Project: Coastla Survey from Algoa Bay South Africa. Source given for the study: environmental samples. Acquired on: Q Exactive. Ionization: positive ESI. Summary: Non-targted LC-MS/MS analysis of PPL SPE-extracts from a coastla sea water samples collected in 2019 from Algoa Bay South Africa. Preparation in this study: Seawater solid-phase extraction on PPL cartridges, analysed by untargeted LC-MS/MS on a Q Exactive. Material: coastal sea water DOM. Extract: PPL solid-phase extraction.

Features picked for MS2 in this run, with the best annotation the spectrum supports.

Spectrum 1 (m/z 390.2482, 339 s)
337.201 (9.85) C19H29O5+ / 319.190 (6.64) / 211.132 (8.83) / 171.102 (14.40) C9H15O3+ / 169.086 (100.00) C9H13O3+ / 153.091 (15.71) C9H13O2+ / 127.075 (7.08) C7H11O2+ / 125.096 (15.50) C8H13O+ / 123.081 (22.39) / 121.101 (13.09) / 113.060 (24.39) C6H9O2+ / 111.081 (21.17) C7H11O+ / 111.044 (12.16) C6H7O2+ / 109.065 (42.26) C7H9O+ / 107.086 (7.37) C8H11+ / 101.060 (12.76) C5H9O2+ / 97.065 (11.48) C6H9O+ / 95.086 (6.65) C7H11+
Annotation?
Likely formula C19H32O7 ([M+NH4]+, ion C19H36NO7+).

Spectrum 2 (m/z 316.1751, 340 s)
299.149 (58.79) C15H23O6+ / 281.138 (100.00) C15H21O5+ / 263.128 (50.49) C15H19O4+ / 253.143 (53.91) C14H21O4+ / 235.133 (59.62) C14H19O3+ / 221.117 (53.27) C13H17O3+ / 217.122 (34.20) C14H17O2+ / 195.101 (32.59) C11H15O3+ / 193.122 (32.52) C12H17O2+ / 181.086 (50.44) C10H13O3+ / 175.112 (36.99) C12H15O+ / 153.091 (32.64) C9H13O2+ / 135.080 (33.45) C9H11O+ / 123.081 (39.58) / 121.101 (38.55) / 115.076 (52.25) C6H11O2+ / 101.060 (41.58) C5H9O2+ / 97.065 (36.84) C6H9O+
Which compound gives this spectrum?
Likely formula C15H22O6 ([M+NH4]+, ion C15H26NO6+).

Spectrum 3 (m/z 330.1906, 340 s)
313.163 (38.83) / 295.154 (62.48) C16H23O5+ / 277.143 (37.87) C16H21O4+ / 267.159 (19.60) C15H23O4+ / 259.132 (19.36) / 249.148 (24.69) C15H21O3+ / 237.112 (22.62) C13H17O4+ / 235.132 (17.34) C14H19O3+ / 231.138 (21.24) C15H19O2+ / 195.101 (27.59) C11H15O3+ / 169.086 (100.00) C9H13O3+ / 125.060 (24.73) C7H9O2+ / 123.081 (46.57) / 115.076 (25.00) C6H11O2+ / 113.060 (21.63) C6H9O2+ / 111.081 (17.24) C7H11O+ / 109.065 (41.26) C7H9O+ / 97.065 (19.63) C6H9O+
What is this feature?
Likely formula C16H24O6 ([M+NH4]+, ion C16H28NO6+).

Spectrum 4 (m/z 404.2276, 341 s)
369.190 (15.82) C19H29O7+ / 351.180 (16.16) / 183.102 (28.25) C10H15O3+ / 169.086 (100.00) C9H13O3+ / 165.091 (14.28) C10H13O2+ / 153.091 (14.90) C9H13O2+ / 139.075 (17.21) C8H11O2+ / 127.075 (14.26) C7H11O2+ / 123.081 (54.83) / 121.101 (28.74) / 113.060 (22.80) C6H9O2+ / 111.081 (21.42) C7H11O+ / 111.044 (16.67) C6H7O2+ / 109.065 (46.48) C7H9O+ / 107.086 (15.03) C8H11+ / 101.060 (18.35) C5H9O2+ / 97.065 (35.38) C6H9O+ / 95.086 (14.64) C7H11+
What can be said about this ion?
Formula only (level 4): C19H30O8, [M+NH4]+.

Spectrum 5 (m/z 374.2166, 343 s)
339.181 (48.73) C18H27O6+ / 321.170 (45.63) C18H25O5+ / 293.175 (29.30) C17H25O4+ / 275.164 (21.45) C17H23O3+ / 195.101 (30.98) C11H15O3+ / 169.086 (100.00) C9H13O3+ / 155.070 (22.49) C8H11O3+ / 153.091 (31.05) C9H13O2+ / 153.054 (22.35) C8H9O3+ / 139.075 (24.41) C8H11O2+ / 135.080 (22.57) C9H11O+ / 123.081 (56.10) / 121.101 (23.69) / 113.060 (24.19) C6H9O2+ / 111.081 (32.89) C7H11O+ / 109.065 (65.14) C7H9O+ / 107.086 (24.43) C8H11+ / 97.065 (30.15) C6H9O+
Annotation?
Likely formula C18H28O7 ([M+NH4]+, ion C18H32NO7+).

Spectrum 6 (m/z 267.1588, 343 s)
267.158 (92.47) C15H23O4+ precursor / 249.149 (63.92) C15H21O3+ / 249.112 (56.86) / 231.138 (57.53) C15H19O2+ / 209.117 (45.41) C12H17O3+ / 207.137 (36.53) C13H19O2+ / 207.101 (36.39) / 203.143 (35.49) C14H19O+ / 189.127 (47.18) C13H17O+ / 169.086 (39.88) C9H13O3+ / 163.112 (35.96) C11H15O+ / 123.081 (100.00) / 121.101 (56.78) / 119.086 (42.55) C9H11+ / 113.060 (40.51) / 109.065 (60.31) C7H9O+ / 107.086 (37.59) C8H11+ / 97.065 (45.65) C6H9O+
Identity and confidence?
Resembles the [M+H]+ spectrum of parthenolide (C=C1C(=O)OC2C1CCC(C)=CCCC1(C)OC21, m/z 249.1485); the precursor differs by +H2O. That gives C15H23O4+. The formula is firmer than the structure.

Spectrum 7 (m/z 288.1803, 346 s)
271.154 (30.08) C14H23O5+ / 270.170 (17.87) C14H24NO4+ / 256.154 (19.35) C13H22NO4+ / 253.143 (49.93) C14H21O4+ / 238.144 (100.00) C13H20NO3+ / 235.133 (42.04) C14H19O3+ / 225.148 (19.10) C13H21O3+ / 224.164 (12.66) C13H22NO2+ / 217.122 (30.74) C14H17O2+ / 207.138 (37.62) C13H19O2+ / 189.127 (19.76) C13H17O+ / 165.127 (12.23) C11H17O+ / 153.091 (28.83) C9H13O2+ / 147.117 (15.77) C11H15+ / 125.096 (17.75) C8H13O+ / 113.060 (19.19) C6H9O2+ / 107.086 (17.29) C8H11+ / 86.061 (86.23) C4H8NO+
What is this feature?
Ion formula C14H26NO5+; adduct and structure open.

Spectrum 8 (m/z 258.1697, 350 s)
258.167 (4.80) C13H24NO4+ precursor / 241.143 (77.59) C13H21O4+ / 223.133 (74.76) C13H19O3+ / 205.122 (100.00) C13H17O2+ / 195.138 (37.21) C12H19O2+ / 187.112 (18.09) C13H15O+ / 177.127 (41.46) C12H17O+ / 169.101 (4.31) C13H13+ / 159.117 (13.77) C12H15+ / 154.122 (7.04) C9H16NO+ / 145.101 (8.31) C11H13+ / 135.117 (8.71) C10H15+ / 127.075 (4.12) C7H11O2+ / 109.065 (3.58) / 107.086 (4.26) C8H11+ / 97.065 (4.25) C6H9O+ / 95.086 (3.44) / 81.070 (4.92) C6H9+
Identity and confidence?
Ion formula C13H24NO4+; adduct and structure open.
